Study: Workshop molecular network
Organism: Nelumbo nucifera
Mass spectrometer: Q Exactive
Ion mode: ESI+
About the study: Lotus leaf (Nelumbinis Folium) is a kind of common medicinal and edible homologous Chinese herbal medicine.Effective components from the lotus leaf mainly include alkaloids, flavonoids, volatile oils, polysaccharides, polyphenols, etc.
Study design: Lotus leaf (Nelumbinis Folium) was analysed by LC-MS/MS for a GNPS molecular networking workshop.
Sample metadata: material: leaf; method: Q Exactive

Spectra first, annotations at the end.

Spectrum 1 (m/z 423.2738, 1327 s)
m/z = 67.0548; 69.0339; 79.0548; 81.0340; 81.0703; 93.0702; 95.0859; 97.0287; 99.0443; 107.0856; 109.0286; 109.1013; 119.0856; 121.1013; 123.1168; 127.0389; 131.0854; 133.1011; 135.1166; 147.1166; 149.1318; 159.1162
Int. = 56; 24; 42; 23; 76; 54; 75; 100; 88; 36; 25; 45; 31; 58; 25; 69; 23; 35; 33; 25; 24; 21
ann = C5H7+; C4H5O+; C6H7+; C5H5O+; C6H9+; C7H9+; C7H11+; C5H5O2+; C5H7O2+; C8H11+; C6H5O2+; C8H13+; C9H11+; C9H13+; C9H15+; C6H7O3+; C10H11+; C10H13+; C10H15+; C11H15+; C11H17+; C12H15+
Spectrum 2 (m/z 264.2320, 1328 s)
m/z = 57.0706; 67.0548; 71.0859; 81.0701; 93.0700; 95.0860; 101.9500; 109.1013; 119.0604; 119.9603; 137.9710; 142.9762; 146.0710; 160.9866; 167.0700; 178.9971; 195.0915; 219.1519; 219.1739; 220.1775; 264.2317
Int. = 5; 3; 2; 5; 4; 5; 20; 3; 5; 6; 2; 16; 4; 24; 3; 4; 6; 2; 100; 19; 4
ann = C4H9+; -; -; C6H9+; C7H9+; C7H11+; -; -; -; -; -; -; -; -; -; -; -; -; C15H23O+ loss of C2H7N; -; C17H30NO+ precursor
Spectrum 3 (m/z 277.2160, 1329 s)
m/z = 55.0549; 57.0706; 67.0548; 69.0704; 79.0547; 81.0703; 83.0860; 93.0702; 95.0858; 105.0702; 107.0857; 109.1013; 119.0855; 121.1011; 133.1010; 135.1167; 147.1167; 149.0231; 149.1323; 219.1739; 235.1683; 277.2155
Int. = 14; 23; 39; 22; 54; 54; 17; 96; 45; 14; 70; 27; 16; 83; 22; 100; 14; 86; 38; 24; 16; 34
ann = C4H7+; C4H9+; C5H7+; C5H9+; C6H7+; C6H9+; C6H11+; C7H9+; C7H11+; C8H9+; C8H11+; C8H13+; C9H11+; C9H13+; C10H13+; C10H15+; C11H15+; -; C11H17+; C15H23O+ loss of C3H6O; -; C18H29O2+ precursor
Spectrum 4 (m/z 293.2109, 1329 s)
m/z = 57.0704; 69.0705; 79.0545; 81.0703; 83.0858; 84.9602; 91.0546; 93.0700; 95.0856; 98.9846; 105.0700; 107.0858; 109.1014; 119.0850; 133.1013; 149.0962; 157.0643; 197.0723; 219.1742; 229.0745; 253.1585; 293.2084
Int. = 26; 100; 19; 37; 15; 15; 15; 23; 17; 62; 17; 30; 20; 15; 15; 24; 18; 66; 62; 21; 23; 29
ann = C4H9+; C5H9+; C6H7+; C6H9+; C6H11+; -; C7H7+; C7H9+; C7H11+; -; C8H9+; C8H11+; C8H13+; C9H11+; C10H13+; C10H13O+; C11H9O+; -; C15H23O+ loss of C3H6O2; -; -; C18H29O3+ precursor
Spectrum 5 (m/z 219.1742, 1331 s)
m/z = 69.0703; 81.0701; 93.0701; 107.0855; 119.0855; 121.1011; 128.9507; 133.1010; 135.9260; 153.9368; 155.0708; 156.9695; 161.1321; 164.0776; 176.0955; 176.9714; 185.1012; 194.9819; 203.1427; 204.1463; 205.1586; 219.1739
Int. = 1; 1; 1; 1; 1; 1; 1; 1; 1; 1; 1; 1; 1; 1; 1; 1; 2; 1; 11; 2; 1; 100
ann = C5H9+; C6H9+; C7H9+; C8H11+; C9H11+; C9H13+ loss of C6H10O; -; C10H13+ loss of C5H10O; -; -; -; -; C12H17+ loss of C3H6O; -; -; -; -; -; C14H19O+ loss of CH4; -; C14H21O+ loss of CH2; C15H23O+ precursor
Spectrum 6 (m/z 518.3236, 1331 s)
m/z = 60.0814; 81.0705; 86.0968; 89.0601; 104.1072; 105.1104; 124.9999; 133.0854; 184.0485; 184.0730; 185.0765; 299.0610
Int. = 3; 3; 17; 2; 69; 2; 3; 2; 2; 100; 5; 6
ann = -; -; C5H12N+; -; C5H14NO+; -; -; -; -; C5H15NO4P+; -; -
Spectrum 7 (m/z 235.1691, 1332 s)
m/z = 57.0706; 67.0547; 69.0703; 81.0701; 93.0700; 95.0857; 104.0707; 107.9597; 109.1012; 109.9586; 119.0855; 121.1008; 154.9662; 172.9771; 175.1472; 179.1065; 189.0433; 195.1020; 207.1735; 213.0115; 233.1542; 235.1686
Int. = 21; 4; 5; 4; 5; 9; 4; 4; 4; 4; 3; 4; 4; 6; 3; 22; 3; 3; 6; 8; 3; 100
ann = C4H9+; C5H7+; C5H9+; C6H9+; C7H9+; C7H11+; -; -; C8H13+; -; C9H11+; C9H13+; -; -; -; C11H15O2+ loss of C4H8; -; -; -; -; -; C15H23O2+ precursor
Spectrum 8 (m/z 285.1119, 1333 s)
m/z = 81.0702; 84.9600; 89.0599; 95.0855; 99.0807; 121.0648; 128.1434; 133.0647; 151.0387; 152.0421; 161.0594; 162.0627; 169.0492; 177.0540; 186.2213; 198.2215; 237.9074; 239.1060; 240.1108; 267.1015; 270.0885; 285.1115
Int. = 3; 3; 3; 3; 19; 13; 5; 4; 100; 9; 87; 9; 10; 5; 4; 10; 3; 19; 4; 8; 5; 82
ann = -; -; -; -; C6H11O+; C8H9O+; -; C9H9O+; C8H7O3+; -; C10H9O2+; -; C8H9O4+; C10H9O3+; -; -; -; C16H15O2+ loss of CH2O2; -; C17H15O3+ loss of H2O; -; C17H17O4+ precursor
Spectrum 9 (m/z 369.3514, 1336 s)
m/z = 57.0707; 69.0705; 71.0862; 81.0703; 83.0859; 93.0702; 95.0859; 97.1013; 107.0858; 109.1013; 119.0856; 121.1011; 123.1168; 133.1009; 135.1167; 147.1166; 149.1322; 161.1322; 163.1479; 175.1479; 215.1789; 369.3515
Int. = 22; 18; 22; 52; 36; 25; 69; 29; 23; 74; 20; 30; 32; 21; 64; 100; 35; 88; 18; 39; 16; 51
ann = C4H9+; C5H9+; C5H11+; C6H9+; C6H11+; C7H9+; C7H11+; C7H13+; C8H11+; C8H13+; C9H11+; C9H13+; C9H15+; C10H13+; C10H15+; C11H15+; C11H17+; C12H17+; C12H19+; C13H19+; C16H23+; C27H45+ precursor
Spectrum 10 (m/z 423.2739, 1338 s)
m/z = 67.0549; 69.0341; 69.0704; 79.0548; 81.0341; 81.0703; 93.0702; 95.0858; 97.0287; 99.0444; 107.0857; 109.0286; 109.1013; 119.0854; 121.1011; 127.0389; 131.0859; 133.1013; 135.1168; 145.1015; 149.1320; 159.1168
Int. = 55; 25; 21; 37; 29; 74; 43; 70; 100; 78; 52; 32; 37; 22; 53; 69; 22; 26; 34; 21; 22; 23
ann = C5H7+; C4H5O+; C5H9+; C6H7+; C5H5O+; C6H9+; C7H9+; C7H11+; C5H5O2+; C5H7O2+; C8H11+; C6H5O2+; C8H13+; C9H11+; C9H13+; C6H7O3+; C10H11+; C10H13+; C10H15+; C11H13+; C11H17+; C12H15+
Spectrum 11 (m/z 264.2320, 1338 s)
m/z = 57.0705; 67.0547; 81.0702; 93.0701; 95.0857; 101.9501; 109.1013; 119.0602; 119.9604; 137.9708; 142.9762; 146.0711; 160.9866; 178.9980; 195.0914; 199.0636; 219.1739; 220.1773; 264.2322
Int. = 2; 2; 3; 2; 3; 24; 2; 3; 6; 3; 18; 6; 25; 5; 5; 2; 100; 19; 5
ann = -; -; -; -; -; -; -; -; -; -; -; -; -; -; -; -; C15H23O+ loss of C2H7N; -; C17H30NO+ precursor
Spectrum 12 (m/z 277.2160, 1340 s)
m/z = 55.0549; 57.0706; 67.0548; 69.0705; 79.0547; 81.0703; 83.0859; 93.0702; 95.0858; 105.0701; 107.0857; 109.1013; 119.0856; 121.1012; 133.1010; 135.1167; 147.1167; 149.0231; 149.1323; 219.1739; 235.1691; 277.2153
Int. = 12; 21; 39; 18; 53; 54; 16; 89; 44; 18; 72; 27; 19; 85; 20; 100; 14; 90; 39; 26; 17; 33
ann = C4H7+; C4H9+; C5H7+; C5H9+; C6H7+; C6H9+; C6H11+; C7H9+; C7H11+; C8H9+; C8H11+; C8H13+; C9H11+; C9H13+; C10H13+; C10H15+; C11H15+; -; C11H17+; C15H23O+ loss of C3H6O; C15H23O2+ loss of C3H6; C18H29O2+ precursor
Spectrum 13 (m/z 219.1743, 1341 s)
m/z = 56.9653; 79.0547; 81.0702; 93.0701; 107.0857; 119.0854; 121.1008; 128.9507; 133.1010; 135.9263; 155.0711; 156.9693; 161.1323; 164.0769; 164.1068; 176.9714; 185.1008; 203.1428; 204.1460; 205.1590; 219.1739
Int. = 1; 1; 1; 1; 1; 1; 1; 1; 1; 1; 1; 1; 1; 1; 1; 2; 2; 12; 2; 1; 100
ann = -; C6H7+; C6H9+; C7H9+; C8H11+; C9H11+; C9H13+ loss of C6H10O; -; C10H13+ loss of C5H10O; -; -; -; C12H17+ loss of C3H6O; -; -; -; -; C14H19O+ loss of CH4; -; C14H21O+ loss of CH2; C15H23O+ precursor
Spectrum 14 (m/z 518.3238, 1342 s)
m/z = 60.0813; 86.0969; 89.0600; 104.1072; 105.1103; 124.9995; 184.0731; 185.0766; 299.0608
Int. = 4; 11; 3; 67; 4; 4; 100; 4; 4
ann = C3H10N+; C5H12N+; -; C5H14NO+; -; -; C5H15NO4P+; -; -
Spectrum 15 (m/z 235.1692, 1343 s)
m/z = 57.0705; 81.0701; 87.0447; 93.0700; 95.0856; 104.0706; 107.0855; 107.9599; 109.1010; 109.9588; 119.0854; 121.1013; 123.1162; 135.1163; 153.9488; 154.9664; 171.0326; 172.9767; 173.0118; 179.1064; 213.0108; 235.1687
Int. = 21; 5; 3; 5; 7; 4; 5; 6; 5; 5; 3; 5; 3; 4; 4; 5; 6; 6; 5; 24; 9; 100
ann = C4H9+; C6H9+; C4H7O2+; C7H9+; C7H11+; -; C8H11+; -; C8H13+; -; C9H11+; C9H13+; C9H15+; C10H15+; -; -; -; -; -; C11H15O2+ loss of C4H8; -; C15H23O2+ precursor
Spectrum 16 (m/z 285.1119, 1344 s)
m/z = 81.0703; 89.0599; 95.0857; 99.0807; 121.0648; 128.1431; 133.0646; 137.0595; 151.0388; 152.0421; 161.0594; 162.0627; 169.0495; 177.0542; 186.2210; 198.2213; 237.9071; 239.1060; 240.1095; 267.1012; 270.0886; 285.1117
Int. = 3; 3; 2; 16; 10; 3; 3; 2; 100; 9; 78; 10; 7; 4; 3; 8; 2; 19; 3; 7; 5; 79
ann = -; -; -; C6H11O+; C8H9O+; -; -; -; C8H7O3+; -; C10H9O2+; -; C8H9O4+; C10H9O3+; -; -; -; C16H15O2+ loss of CH2O2; -; C17H15O3+ loss of H2O; -; C17H17O4+ precursor
Spectrum 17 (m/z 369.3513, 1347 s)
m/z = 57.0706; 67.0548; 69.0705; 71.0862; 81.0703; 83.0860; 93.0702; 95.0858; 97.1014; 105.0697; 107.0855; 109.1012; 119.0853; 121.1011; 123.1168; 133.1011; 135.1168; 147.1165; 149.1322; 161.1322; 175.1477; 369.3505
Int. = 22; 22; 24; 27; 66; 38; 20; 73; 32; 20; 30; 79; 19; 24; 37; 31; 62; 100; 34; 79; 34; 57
ann = C4H9+; C5H7+; C5H9+; C5H11+; C6H9+; C6H11+; C7H9+; C7H11+; C7H13+; C8H9+; C8H11+; C8H13+; C9H11+; C9H13+; C9H15+; C10H13+; C10H15+; C11H15+; C11H17+; C12H17+; C13H19+; C27H45+ precursor
Spectrum 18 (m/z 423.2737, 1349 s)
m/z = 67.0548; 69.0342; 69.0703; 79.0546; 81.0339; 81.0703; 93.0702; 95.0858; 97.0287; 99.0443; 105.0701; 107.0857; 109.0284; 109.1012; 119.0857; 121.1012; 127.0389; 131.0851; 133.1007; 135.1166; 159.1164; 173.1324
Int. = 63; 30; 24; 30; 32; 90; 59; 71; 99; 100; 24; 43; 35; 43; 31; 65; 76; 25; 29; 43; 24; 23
ann = C5H7+; C4H5O+; C5H9+; C6H7+; C5H5O+; C6H9+; C7H9+; C7H11+; C5H5O2+; C5H7O2+; C8H9+; C8H11+; C6H5O2+; C8H13+; C9H11+; C9H13+; C6H7O3+; C10H11+; C10H13+; C10H15+; C12H15+; C13H17+
Spectrum 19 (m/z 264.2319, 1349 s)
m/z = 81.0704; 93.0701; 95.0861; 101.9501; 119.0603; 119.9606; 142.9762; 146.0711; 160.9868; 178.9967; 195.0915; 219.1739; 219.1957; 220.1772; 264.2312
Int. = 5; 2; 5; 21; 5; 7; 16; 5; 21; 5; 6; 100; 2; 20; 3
ann = C6H9+; -; C7H11+; -; -; -; -; -; -; -; -; C15H23O+ loss of C2H7N; -; -; C17H30NO+ precursor
Spectrum 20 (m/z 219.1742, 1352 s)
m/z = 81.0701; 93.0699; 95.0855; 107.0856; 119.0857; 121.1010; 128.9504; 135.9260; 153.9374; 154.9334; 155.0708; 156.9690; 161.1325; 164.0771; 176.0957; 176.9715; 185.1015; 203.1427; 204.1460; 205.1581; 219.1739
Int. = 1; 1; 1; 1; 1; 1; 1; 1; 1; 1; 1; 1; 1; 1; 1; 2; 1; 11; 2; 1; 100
ann = C6H9+; C7H9+; C7H11+; C8H11+; C9H11+; C9H13+ loss of C6H10O; -; -; -; -; -; -; C12H17+ loss of C3H6O; -; -; -; -; C14H19O+ loss of CH4; -; C14H21O+ loss of CH2; C15H23O+ precursor
Spectrum 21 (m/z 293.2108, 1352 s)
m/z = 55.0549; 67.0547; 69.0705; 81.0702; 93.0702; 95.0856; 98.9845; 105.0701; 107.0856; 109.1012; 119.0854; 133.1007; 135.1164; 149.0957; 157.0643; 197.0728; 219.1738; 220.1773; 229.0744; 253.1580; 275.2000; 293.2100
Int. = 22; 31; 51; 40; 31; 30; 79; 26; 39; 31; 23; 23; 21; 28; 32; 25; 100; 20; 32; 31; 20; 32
ann = C4H7+; C5H7+; C5H9+; C6H9+; C7H9+; C7H11+; -; C8H9+; C8H11+; C8H13+; C9H11+; C10H13+; C10H15+; C10H13O+; C11H9O+; -; C15H23O+ loss of C3H6O2; -; -; -; C18H27O2+ loss of H2O; C18H29O3+ precursor
Spectrum 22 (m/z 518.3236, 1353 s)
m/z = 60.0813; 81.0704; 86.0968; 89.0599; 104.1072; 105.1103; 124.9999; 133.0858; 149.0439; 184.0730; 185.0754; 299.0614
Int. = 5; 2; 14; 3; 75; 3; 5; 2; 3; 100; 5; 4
ann = C3H10N+; -; C5H12N+; -; C5H14NO+; -; C2H6O4P+; -; -; C5H15NO4P+; -; -
Spectrum 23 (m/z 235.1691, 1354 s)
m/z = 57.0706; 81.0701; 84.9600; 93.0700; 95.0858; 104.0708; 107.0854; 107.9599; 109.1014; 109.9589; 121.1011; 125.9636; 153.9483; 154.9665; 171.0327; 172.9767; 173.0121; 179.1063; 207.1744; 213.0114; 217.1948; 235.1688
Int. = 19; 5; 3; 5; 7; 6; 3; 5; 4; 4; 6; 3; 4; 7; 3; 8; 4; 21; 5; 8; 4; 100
ann = C4H9+; C6H9+; -; C7H9+; C7H11+; -; C8H11+; -; C8H13+; -; C9H13+; -; -; -; -; -; -; C11H15O2+ loss of C4H8; C14H23O+ loss of CO; -; -; C15H23O2+ precursor
Spectrum 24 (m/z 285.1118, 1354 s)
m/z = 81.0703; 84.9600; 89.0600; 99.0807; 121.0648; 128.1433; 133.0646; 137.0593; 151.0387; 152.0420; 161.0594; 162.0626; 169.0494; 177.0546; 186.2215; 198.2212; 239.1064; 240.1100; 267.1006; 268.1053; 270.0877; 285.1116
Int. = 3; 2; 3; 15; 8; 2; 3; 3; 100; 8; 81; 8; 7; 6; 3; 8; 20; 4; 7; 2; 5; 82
ann = -; -; -; C6H11O+; C8H9O+; -; -; -; C8H7O3+; -; C10H9O2+; -; C8H9O4+; C10H9O3+; -; -; C16H15O2+ loss of CH2O2; -; -; -; -; C17H17O4+ precursor
Spectrum 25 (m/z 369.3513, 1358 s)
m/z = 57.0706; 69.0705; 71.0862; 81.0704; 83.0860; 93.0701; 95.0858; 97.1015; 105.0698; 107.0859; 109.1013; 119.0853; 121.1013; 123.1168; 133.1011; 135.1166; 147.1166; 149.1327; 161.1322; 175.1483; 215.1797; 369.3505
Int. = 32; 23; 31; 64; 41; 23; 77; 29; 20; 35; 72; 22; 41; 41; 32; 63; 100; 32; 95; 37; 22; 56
ann = C4H9+; C5H9+; C5H11+; C6H9+; C6H11+; C7H9+; C7H11+; C7H13+; C8H9+; C8H11+; C8H13+; C9H11+; C9H13+; C9H15+; C10H13+; C10H15+; C11H15+; C11H17+; C12H17+; C13H19+; C16H23+; C27H45+ precursor

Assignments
1 (423.2738): Composition C24H39O6+; not identified further. (p = 0.98)
2 (264.2320): Composition C17H30NO+; not identified further. (p = 0.92)
3 (277.2160): Composition C18H29O2+; not identified further. Likely class: Fatty Acyls.
4 (293.2109): Composition C18H29O3+; not identified further.
5 (219.1742): Composition C15H23O+; not identified further. (p = 1.00).
Structure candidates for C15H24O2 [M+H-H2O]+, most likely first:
  3,5-Di-tert-butyl-4-hydroxybenzyl alcohol, CC(C)(C)c1cc(CO)cc(C(C)(C)C)c1O (0.29)
  2,6-di-tert-butyl-4-methoxyphenol, COc1cc(C(C)(C)C)c(O)c(C(C)(C)C)c1 (0.05)
  something else (0.66)
6 (518.3236): Level 3: LPC 18:3 | C26H48NO7P | [M+H]+.
7 (235.1691): Composition C15H23O2+; not identified further. (p = 0.99)
8 (285.1119): C17H17O4+; most likely C17H16O4 as [M+H]+. No structure assigned. (p = 0.99).
Structure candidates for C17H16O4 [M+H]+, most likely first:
  Isoliquiritigenin 4,4'-dimethyl ether, COc1ccc(C=CC(=O)c2ccc(OC)cc2O)cc1 (0.06)
  COc1ccc(C2CC(=O)c3ccc(OC)cc3O2)cc1 (0.04)
  something else (0.90)
9 (369.3514): Composition C27H45+; not identified further. (p = 1.00).
Structure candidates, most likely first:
  Cholestan-3-One, CC(C)CCCC(C)C1CCC2C3CCC4CC(=O)CCC4(C)C3CCC12C as [M+H-H2O]+ (0.18)
  5-beta-cholestan-3-beta,6-beta-diol, CC(C)CCCC(C)C1CCC2C3CC(O)C4CC(O)CCC4(C)C3CCC12C as [M+H-2H2O]+ (0.07)
  5beta-cholestane-3alpha,7alpha-diol, CC(C)CCCC(C)C1CCC2C3C(O)CC4CC(O)CCC4(C)C3CCC12C as [M+H-2H2O]+ (0.06)
  5alpha-Hydroxycholesterol, CC(C)CCCC(C)C1CCC2C3CCC4(O)CC(O)CCC4(C)C3CCC12C as [M+H-2H2O]+ (0.06)
  CC(C)CCCC(C)C1CCC2C3CCC4CC(O)CC(O)C4(C)C3CCC12C as [M+H-2H2O]+ (0.05)
  something else (0.58)
10 (423.2739): Composition C24H39O6+; not identified further.
11 (264.2320): Composition C17H30NO+; not identified further.
12 (277.2160): Composition C18H29O2+; not identified further. Likely class: Fatty Acyls.
13 (219.1743): Composition C15H23O+; not identified further.
Structure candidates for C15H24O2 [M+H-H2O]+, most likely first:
  3,5-Di-tert-butyl-4-hydroxybenzyl alcohol, CC(C)(C)c1cc(CO)cc(C(C)(C)C)c1O (0.29)
  2,6-di-tert-butyl-4-methoxyphenol, COc1cc(C(C)(C)C)c(O)c(C(C)(C)C)c1 (0.05)
  something else (0.66)
14 (518.3238): Fragments are those of a lysophosphatidylcholine. Mass fits LPC 18:3, C26H48NO7P, as [M+H]+.
15 (235.1692): Composition C15H23O2+; not identified further.
16 (285.1119): C17H17O4+; most likely C17H16O4 as [M+H]+. No structure assigned. (p = 0.99).
Structure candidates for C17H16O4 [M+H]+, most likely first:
  Isoliquiritigenin 4,4'-dimethyl ether, COc1ccc(C=CC(=O)c2ccc(OC)cc2O)cc1 (0.06)
  COc1ccc(C2CC(=O)c3ccc(OC)cc3O2)cc1 (0.04)
  something else (0.90)
17 (369.3513): Composition C27H45+; not identified further. Likely class: Steroids and steroid derivatives.
Structure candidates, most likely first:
  Cholestan-3-One, CC(C)CCCC(C)C1CCC2C3CCC4CC(=O)CCC4(C)C3CCC12C as [M+H-H2O]+ (0.18)
  5-beta-cholestan-3-beta,6-beta-diol, CC(C)CCCC(C)C1CCC2C3CC(O)C4CC(O)CCC4(C)C3CCC12C as [M+H-2H2O]+ (0.07)
  5beta-cholestane-3alpha,7alpha-diol, CC(C)CCCC(C)C1CCC2C3C(O)CC4CC(O)CCC4(C)C3CCC12C as [M+H-2H2O]+ (0.06)
  5alpha-Hydroxycholesterol, CC(C)CCCC(C)C1CCC2C3CCC4(O)CC(O)CCC4(C)C3CCC12C as [M+H-2H2O]+ (0.06)
  CC(C)CCCC(C)C1CCC2C3CCC4CC(O)CC(O)C4(C)C3CCC12C as [M+H-2H2O]+ (0.05)
  something else (0.58)
18 (423.2737): Composition C24H39O6+; not identified further.
19 (264.2319): Composition C17H30NO+; not identified further. (p = 0.92)
20 (219.1742): Composition C15H23O+; not identified further. (p = 1.00).
Structure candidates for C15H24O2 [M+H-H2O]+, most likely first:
  3,5-Di-tert-butyl-4-hydroxybenzyl alcohol, CC(C)(C)c1cc(CO)cc(C(C)(C)C)c1O (0.29)
  2,6-di-tert-butyl-4-methoxyphenol, COc1cc(C(C)(C)C)c(O)c(C(C)(C)C)c1 (0.05)
  something else (0.66)
21 (293.2108): Composition C18H29O3+; not identified further. (p = 1.00)
22 (518.3236): LPC 18:3, C26H48NO7P, [M+H]+; lysophosphatidylcholine by its class-specific fragments.
23 (235.1691): Composition C15H23O2+; not identified further. (p = 0.99)
24 (285.1118): C17H17O4+; most likely C17H16O4 as [M+H]+. No structure assigned.
Structure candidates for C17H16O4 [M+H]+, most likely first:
  Isoliquiritigenin 4,4'-dimethyl ether, COc1ccc(C=CC(=O)c2ccc(OC)cc2O)cc1 (0.06)
  COc1ccc(C2CC(=O)c3ccc(OC)cc3O2)cc1 (0.04)
  something else (0.90)
25 (369.3513): Composition C27H45+; not identified further. (p = 1.00)
